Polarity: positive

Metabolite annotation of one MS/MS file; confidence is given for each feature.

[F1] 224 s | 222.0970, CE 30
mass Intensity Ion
84.0445 0.46 C4H6NO+ (loss of C4H10O5)
90.0914 0.17
96.0445 0.26 C5H6NO+ (loss of C3H10O5)
98.0601 0.25 C5H8NO+ (loss of C3H8O5)
126.0550 0.91 C6H8NO2+ (loss of C2H8O4)
138.0550 0.70 C7H8NO2+ (loss of CH8O4)
142.0778 0.16
144.0655 0.71 C6H10NO3+ (loss of C2H6O3)
168.0655 0.17 C8H10NO3+ (loss of 3 H2O)
177.0466 0.25
186.0761 0.59 C8H12NO4+ (loss of 2 H2O)
204.0867 1.00 C8H14NO5+ (loss of H2O)
205.0415 0.43
222.0982 0.20 precursor
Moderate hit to N-acetylglucosamine, C(O)C1OC(O)C(NC(C)=O)C(O)C1O; C8H15NO6 as [M+H]+. The formula is firmer than the structure. The isomer N-Acetyl-D-Mannosamine (CC(=O)NC(C=O)C(O)C(O)C(O)CO) fits about as well. (Organic oxygen compounds / Organooxygen compounds)

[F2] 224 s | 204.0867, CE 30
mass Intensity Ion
84.0445 0.63 C4H6NO+ (loss of C4H8O4)
84.0808 0.22 C5H10N+ (loss of C3H4O5)
85.0285 0.59 C4H5O2+ (loss of C4H9NO3)
85.0842 0.22
96.0444 0.23 C5H6NO+ (loss of C3H8O4)
98.0601 0.22 C5H8NO+ (loss of C3H6O4)
99.0998 0.20
126.0549 1.00 C6H8NO2+ (loss of C2H6O3)
138.0549 0.74 C7H8NO2+ (loss of CH6O3)
144.0655 0.62 C6H10NO3+ (loss of C2H4O2)
144.1212 0.24
160.0757 0.20
186.0760 0.43 C8H12NO4+ (loss of H2O)
204.0870 0.42 precursor
The ion is C8H14NO5+. (p = 1.00) Possibly an in-source product of F1.

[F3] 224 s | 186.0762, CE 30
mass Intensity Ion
60.0445 0.16 C2H6NO+ (loss of C6H6O3)
80.0496 0.06 C5H6N+ (loss of C3H6O4)
84.0445 0.11 C4H6NO+ (loss of C4H6O3)
96.0444 0.30 C5H6NO+ (loss of C3H6O3)
97.0285 0.13 C5H5O2+ (loss of C3H7NO2)
98.0601 0.31 C5H8NO+ (loss of C3H4O3)
108.0444 0.07 C6H6NO+ (loss of C2H6O3)
109.0284 0.08 C6H5O2+ (loss of C2H7NO2)
126.0549 0.52 C6H8NO2+ (loss of C2H4O2)
127.0389 0.09 C6H7O3+ (loss of C2H5NO)
138.0549 1.00 C7H8NO2+ (loss of CH4O2)
144.0655 0.97 C6H10NO3+ (loss of C2H2O)
168.0655 0.26 C8H10NO3+ (loss of H2O)
186.0762 0.96 precursor
The ion is C8H12NO4+. Class: Organooxygen compounds. May be an in-source fragment. (p = 1.00) Co-elutes with F1, which gives this ion as a fragment: possibly formed in the source.

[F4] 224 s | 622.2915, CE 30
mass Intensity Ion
87.0441 0.19 C4H7O2+
89.0597 0.42 C4H9O2+
103.0389 0.63 C4H7O3+
131.0701 0.08 C6H11O3+
133.0858 0.23 C6H13O3+
147.0650 0.05 C6H11O4+
175.0963 0.04 C8H15O4+
177.1120 0.07 C8H17O4+
226.8416 0.10
226.8497 0.19
226.8577 0.07
429.2328 0.49 C18H37O11+ (loss of C6H11NO6)
622.2913 1.00 precursor
C24H48NO17+; most likely C24H44O17 as [M+NH4]+. No structure assigned. Class: Organooxygen compounds. (p = 0.94).
Candidates for C24H44O17 [M+NH4]+, with the chance of each: 0.14 O=C(COCCOCCOCCOCCOCCOCCOCCOCCO)OC1OC(C(=O)O)C(O)C(O)C1O (in silico); 0.86 not listed

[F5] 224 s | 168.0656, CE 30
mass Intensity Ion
80.0496 0.04 C5H6N+ (loss of C3H4O3)
81.0336 0.06 C5H5O+ (loss of C3H5NO2)
96.0444 0.34 C5H6NO+ (loss of C3H4O2)
98.0601 0.21 C5H8NO+ (loss of C3H2O2)
108.0445 0.06 C6H6NO+ (loss of C2H4O2)
109.0285 0.04 C6H5O2+ (loss of C2H5NO)
122.0600 0.13
126.0549 0.37 C6H8NO2+ (loss of C2H2O)
126.0774 0.09
138.0549 1.00 C7H8NO2+ (loss of CH2O)
150.0549 0.15 C8H8NO2+ (loss of H2O)
150.0774 0.05
168.0656 0.71 precursor
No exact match. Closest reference: N-acetylglucosamine, CC(=O)NC1C(O)OC(CO)C(O)C1O ([M+H-2H2O]+ 186.0761), shifted by -18.0106 (-H2O). (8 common, 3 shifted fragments) Ion formula C8H10NO3+. The formula is firmer than the structure. May be an in-source fragment of F1.

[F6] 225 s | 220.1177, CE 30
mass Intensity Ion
55.0179 0.02 C3H3O+ (loss of C6H15NO4)
60.0809 0.09 C3H10N+ (loss of C6H8O5)
61.0285 0.02 C2H5O2+ (loss of C7H13NO3)
73.0285 0.04 C3H5O2+ (loss of C6H13NO3)
90.0550 0.02 C3H8NO2+ (loss of C6H10O3)
101.0233 0.06 C4H5O3+ (loss of C5H13NO2)
102.0913 0.06 C5H12NO+ (loss of C4H6O4)
115.0389 0.01 C5H7O3+ (loss of C4H11NO2)
119.0338 0.03 C4H7O4+ (loss of C5H11NO)
132.1019 0.25 C6H14NO2+ (loss of C3H4O3)
143.0339 0.02 C6H7O4+ (loss of C3H11NO)
145.1052 0.02
161.0444 0.11 C6H9O5+ (loss of C3H9N)
220.1178 1.00 precursor
The ion is C9H18NO5+. (p = 1.00)

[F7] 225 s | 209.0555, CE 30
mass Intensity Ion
82.0288 0.13 C4H4NO+ (loss of C5H5NO3)
92.0495 0.05 C6H6N+ (loss of C3H3NO4)
100.0393 0.20 C4H6NO2+ (loss of C5H3NO2)
120.0444 0.08 C7H6NO+ (loss of C2H3NO3)
125.0345 0.78 C5H5N2O2+ (loss of C4H4O2)
131.0492 0.08
139.0502 0.07 C6H7N2O2+ (loss of C3H2O2)
148.0393 0.10 C8H6NO2+ (loss of CH3NO2)
149.0598 0.17
163.0502 0.23 C8H7N2O2+ (loss of CH2O2)
166.0499 0.07 C8H8NO3+ (loss of HNCO)
167.0451 0.20 C7H7N2O3+ (loss of C2H2O)
191.0451 0.47 C9H7N2O3+ (loss of H2O)
209.0556 1.00 precursor
The ion is C9H9N2O4+. (p = 0.97)

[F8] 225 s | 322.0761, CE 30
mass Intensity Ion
84.0444 1.00 C4H6NO+
85.0284 0.30 C4H5O2+
102.0549 0.32 C4H8NO2+
130.0498 0.44 C5H8NO3+ (loss of C6H8O7)
146.0600 0.44 C9H8NO+ (loss of C2H8O9)
166.0497 0.29 C8H8NO3+ (loss of C3H8O7)
194.0447 0.99 C9H8NO4+ (loss of C2H8O6)
212.0551 0.96 C9H10NO5+ (loss of C2H6O5)
240.0501 0.44 C10H10NO6+ (loss of CH6O4)
258.0605 0.74 C10H12NO7+ (loss of CH2O2 + H2O)
276.0713 0.69 C10H14NO8+ (loss of CH2O2)
286.0557 0.53 C11H12NO8+ (loss of 2 H2O)
304.0663 0.52 C11H14NO9+ (loss of H2O)
322.0745 0.34 precursor
C11H16NO10+; most likely C11H15NO10 as [M+H]+. No structure assigned. Class: Carboxylic acids and derivatives. (p = 0.99).
Candidates for C11H15NO10 [M+H]+, with the chance of each: 0.37 O=C(O)CCC(NC(=O)CC(O)(CC(=O)O)C(=O)O)C(=O)O; 0.11 O=C(O)CCC(NC(=O)C(O)(CC(=O)O)CC(=O)O)C(=O)O; 0.06 NC(CCC(=O)O)C(=O)OC(CC(=O)O)(CC(=O)O)C(=O)O; 0.46 not listed

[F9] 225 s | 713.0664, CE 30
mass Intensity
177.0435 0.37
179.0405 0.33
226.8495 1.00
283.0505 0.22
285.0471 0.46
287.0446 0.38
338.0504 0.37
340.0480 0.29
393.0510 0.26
Unknown.

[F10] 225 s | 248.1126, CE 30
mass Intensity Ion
60.0809 0.16 C3H10N+ (loss of C7H8O6)
85.0285 0.78 C4H5O2+ (loss of C6H13NO4)
103.0390 0.03
114.0661 0.17
115.0695 0.04
116.0701 0.03
144.1019 0.13 C7H14NO2+ (loss of C3H4O4)
204.1231 0.05 C9H18NO4+ (loss of CO2)
226.8394 0.02
226.8492 0.12
226.8555 0.05
230.1387 0.03
248.1128 1.00 precursor
CAR 3:1;O2, C10H17NO6, [M+H]+; acylcarnitine by its class-specific fragments.

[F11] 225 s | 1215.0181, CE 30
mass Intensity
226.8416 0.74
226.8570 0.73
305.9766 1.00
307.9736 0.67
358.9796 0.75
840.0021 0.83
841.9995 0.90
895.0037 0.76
Unknown.

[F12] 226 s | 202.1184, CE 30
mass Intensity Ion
70.0652 0.53 C4H8N+ (loss of C4H8N2O3)
71.0493 0.20
71.0604 0.55 C3H7N2+ (loss of C5H9NO3)
88.0758 0.12
88.0870 0.03 C3H10N3+ (loss of C5H6O3)
114.0550 0.03 C5H8NO2+ (loss of C3H8N2O)
115.0389 0.05 C5H7O3+ (loss of C3H9N3)
127.0865 0.02
158.1288 0.05 C7H16N3O+ (loss of CO2)
174.1237 0.02 C7H16N3O2+ (loss of CO)
202.1185 1.00 precursor
Level 3: C8H15N3O3 | [M+H]+ | 2-Oxo-5-(3,3-dimethylguanidine-1-yl)pentanoic acid or isomer | CN(C)C(=N)NCCCC(=O)C(=O)O

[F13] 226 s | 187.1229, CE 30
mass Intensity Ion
94.0652 0.50 C6H8N+ (loss of C6H7N)
107.0730 0.09 C7H9N+•
129.0698 0.09 C10H9+ (loss of C2H6N2)
131.0729 0.04
139.0584 0.04
144.0808 0.09 C10H10N+ (loss of C2H5N)
145.0689 0.03
146.0964 0.08 C10H12N+ (loss of C2H3N)
156.0807 0.12 C11H10N+ (loss of CH5N)
157.0885 0.05
158.0965 0.04 C11H12N+ (loss of CH3N)
171.0916 0.04 C11H11N2+ (loss of CH4)
172.0995 0.11 C11H12N2+•
187.1230 1.00 precursor
The ion is C12H15N2+. Class: Pyridines and derivatives. (p = 0.96)

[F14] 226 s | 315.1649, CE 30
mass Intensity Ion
57.0336 0.57 C3H5O+
75.0441 0.92 C3H7O2+
87.0441 0.17 C4H7O2+
93.0547 0.07 C3H9O3+
101.0597 0.09 C5H9O2+
119.0701 0.12 C5H11O3+ (loss of C7H16O6)
129.0547 0.06 C6H9O3+ (loss of C6H18O6)
131.0702 0.42 C6H11O3+ (loss of C6H16O6)
149.0808 0.37 C6H13O4+ (loss of C6H14O5)
152.0705 0.16
167.0914 0.23 C6H15O5+ (loss of C6H12O4)
223.1179 0.13 C9H19O6+ (loss of C3H8O3)
226.8439 0.12
315.1656 1.00 precursor
C12H27O9+; most likely C12H26O9 as [M+H]+. No structure assigned. Class: Glycerolipids. (p = 0.98).
Candidates for C12H26O9 [M+H]+, with the chance of each: 0.24 OCC(O)COCC(O)COCC(O)COCC(O)CO; 0.12 OCC(O)COCC(O)COCC(CO)OCC(O)CO; 0.11 3-[2,3-bis(2,3-dihydroxypropoxy)propoxy]propane-1,2-diol, OCC(O)COCC(COCC(O)CO)OCC(O)CO; 0.04 OCC(O)COC(CO)COCC(CO)OCC(O)CO; 0.49 not listed

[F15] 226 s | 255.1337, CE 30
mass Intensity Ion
138.0549 1.00 C7H8NO2+ (loss of C5H11NO2)
255.1337 0.06 precursor
The ion is C12H19N2O4+. This ion alone may not settle the call. (p = 0.94)

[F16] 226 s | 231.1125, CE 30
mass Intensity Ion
84.0808 0.04 C5H10N+ (loss of C8H5NO2)
88.0757 0.33 C4H10NO+ (loss of C9H5NO)
94.0651 1.00 C6H8N+ (loss of C7H7NO2)
138.0549 0.11 C7H8NO2+ (loss of C6H7N)
187.1229 0.19 C12H15N2+ (loss of CO2)
231.1129 0.43 precursor
The ion is C13H15N2O2+. (p = 0.99)

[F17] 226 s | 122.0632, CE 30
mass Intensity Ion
44.0495 0.05 C2H6N+ (loss of C2H6OS)
58.0652 1.00 C3H8N+ (loss of CH4OS)
61.0107 0.09 C2H5S+ (loss of C2H7NO)
79.0213 0.10 C2H7OS+ (loss of C2H5N)
122.0634 0.54 precursor
C4H12NOS+; most likely C4H11NOS as [M+H]+. No structure assigned. (p = 0.99)

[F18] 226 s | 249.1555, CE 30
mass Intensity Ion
118.0862 1.00 C5H12NO2+ (loss of C4H9N3O2)
132.0766 0.03
The ion is C9H21N4O4+. This ion alone may not settle the call. (p = 0.93)

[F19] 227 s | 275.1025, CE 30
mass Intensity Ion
94.0651 0.14 C6H8N+ (loss of C8H7NO4)
138.0549 1.00 C7H8NO2+ (loss of C7H7NO2)
144.1019 0.22
152.0706 0.04 C8H10NO2+ (loss of C6H5NO2)
The ion is C14H15N2O4+. (p = 1.00)

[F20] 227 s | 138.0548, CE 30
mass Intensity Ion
92.0496 0.01 C6H6N+ (loss of CH2O2)
94.0652 0.03 C6H8N+ (loss of CO2)
96.0444 0.02 C5H6NO+ (loss of C2H2O)
110.0600 0.02 C6H8NO+ (loss of CO)
138.0549 1.00 precursor
The ion is C7H8NO2+. Class: Pyridines and derivatives. (p = 1.00)

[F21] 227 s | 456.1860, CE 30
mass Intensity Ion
177.0545 0.09 C10H9O3+
221.0806 1.00 C12H13O4+
280.1541 0.05 C15H22NO4+ (loss of C6H8O6)
397.1124 0.07 C18H21O10+ (loss of C3H9N)
456.1861 0.49 precursor
Best formula C21H26O10 as [M+NH4]+; not identified further.

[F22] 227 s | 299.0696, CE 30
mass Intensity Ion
100.0759 0.05 C5H10NO+ (loss of C7H5NO4S)
140.1070 0.08
144.0654 0.20 C6H10NO3+ (loss of C6H5NO2S)
148.0757 0.05 C9H10NO+ (loss of C3H5NO4S)
160.0756 0.10 C10H10NO+ (loss of C2H5NO4S)
172.0756 1.00 C11H10NO+ (loss of CH5NO4S)
174.0914 0.11 C11H12NO+ (loss of CH3NO4S)
190.0862 0.45 C11H12NO2+ (loss of CH3NO3S)
202.0859 0.15 C12H12NO2+ (loss of H3NO3S)
241.1181 0.22
252.0324 0.41 C11H10NO4S+ (loss of CH5NO)
270.0430 0.48 C11H12NO5S+ (loss of CH3N)
282.0430 0.19 C12H12NO5S+ (loss of NH3)
299.0697 0.85 precursor
C12H15N2O5S+; most likely C12H14N2O5S as [M+H]+. No structure assigned. (p = 0.72)

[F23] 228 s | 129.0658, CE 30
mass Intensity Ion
83.0604 1.00 C4H7N2+ (loss of CH2O2)
129.0658 0.85 precursor
C5H9N2O2+; most likely C5H8N2O2 as [M+H]+. No structure assigned. Class: Carboxylic acids and derivatives. (p = 0.90)

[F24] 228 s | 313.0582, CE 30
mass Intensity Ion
132.0210 0.28 C6H7KN+ (loss of C8H7NO4)
176.0108 1.00 C7H7KNO2+ (loss of C7H7NO2)
268.2634 0.04
313.0584 0.03 precursor
The ion is C14H14KN2O4+. This ion alone may not settle the call. (p = 0.93)

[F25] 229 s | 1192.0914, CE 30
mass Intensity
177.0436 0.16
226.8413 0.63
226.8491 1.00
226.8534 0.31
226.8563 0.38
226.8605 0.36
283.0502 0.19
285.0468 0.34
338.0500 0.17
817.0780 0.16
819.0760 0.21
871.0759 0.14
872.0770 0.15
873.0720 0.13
No annotation.

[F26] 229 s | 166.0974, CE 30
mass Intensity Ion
58.0652 0.03
83.0605 0.08 C4H7N2+ (loss of C4H5NO)
100.1121 0.12
120.0808 0.14
124.0869 1.00 C6H10N3+ (loss of C2H2O)
148.0393 0.05
148.0869 0.06 C8H10N3+ (loss of H2O)
The ion is C8H12N3O+. (p = 0.99)

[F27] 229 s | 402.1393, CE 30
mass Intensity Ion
85.0286 0.03
123.0441 0.09 C7H7O2+
131.0492 0.10 C9H7O+
141.0184 0.04
147.0441 0.05 C9H7O2+
149.0597 0.64 C9H9O2+
191.0701 0.14 C11H11O3+
209.0807 1.00 C11H13O4+ (loss of C6H11NO6)
226.8412 0.23
226.8575 0.18
226.8601 0.04
385.1131 0.03
402.1395 0.12 precursor
C17H24NO10+; most likely C17H20O10 as [M+NH4]+. No structure assigned. (p = 0.95).
Candidates for C17H20O10 [M+NH4]+, with the chance of each: 0.13 O=C1CCC(Cc2ccc(O)c(OC3OC(C(=O)O)C(O)C(O)C3O)c2)O1; 0.10 O=C1CCC(Cc2ccc(OC3OC(C(=O)O)C(O)C(O)C3O)c(O)c2)O1; 0.77 not listed

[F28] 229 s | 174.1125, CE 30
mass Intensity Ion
70.0652 0.02 C4H8N+ (loss of C4H8O3)
71.0491 0.01 C4H7O+ (loss of C4H9NO2)
72.0809 0.02 C4H10N+ (loss of C4H6O3)
82.0652 0.02 C5H8N+ (loss of C3H8O3)
86.0602 0.01 C4H8NO+ (loss of C4H8O2)
100.0757 0.03 C5H10NO+ (loss of C3H6O2)
102.0914 0.04 C5H12NO+ (loss of C3H4O2)
114.0550 0.03 C5H8NO2+ (loss of C3H8O)
128.0705 0.03 C6H10NO2+ (loss of C2H6O)
128.1070 0.02 C7H14NO+ (loss of CH2O2)
132.0766 0.02
146.0600 0.01
156.1019 0.04 C8H14NO2+ (loss of H2O)
174.1124 1.00 precursor
C8H16NO3+; most likely C8H15NO3 as [M+H]+. No structure assigned. (p = 0.70)

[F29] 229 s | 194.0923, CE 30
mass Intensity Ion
83.0604 0.04
109.0760 0.07 C6H9N2+ (loss of C3H3NO2)
124.0869 1.00 C6H10N3+ (loss of C3H2O2)
148.0869 0.04
166.0975 0.50 C8H12N3O+ (loss of CO)
194.0923 0.19 precursor
The ion is C9H12N3O2+. Class: Carboxylic acids and derivatives. (p = 1.00)

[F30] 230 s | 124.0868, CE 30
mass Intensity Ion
56.0495 0.02 C3H6N+ (loss of C3H4N2)
80.0495 0.01
81.0448 0.01
83.0605 0.21 C4H7N2+ (loss of C2H3N)
93.0447 0.01
95.0604 0.01 C5H7N2+ (loss of CH3N)
96.0444 0.01
96.0683 0.01
97.0761 0.03 C5H9N2+ (loss of HCN)
107.0603 0.01 C6H7N2+ (loss of NH3)
109.0634 0.01
124.0869 1.00 precursor
The ion is C6H10N3+. May be an in-source fragment. (p = 1.00) May be an in-source fragment of F26.
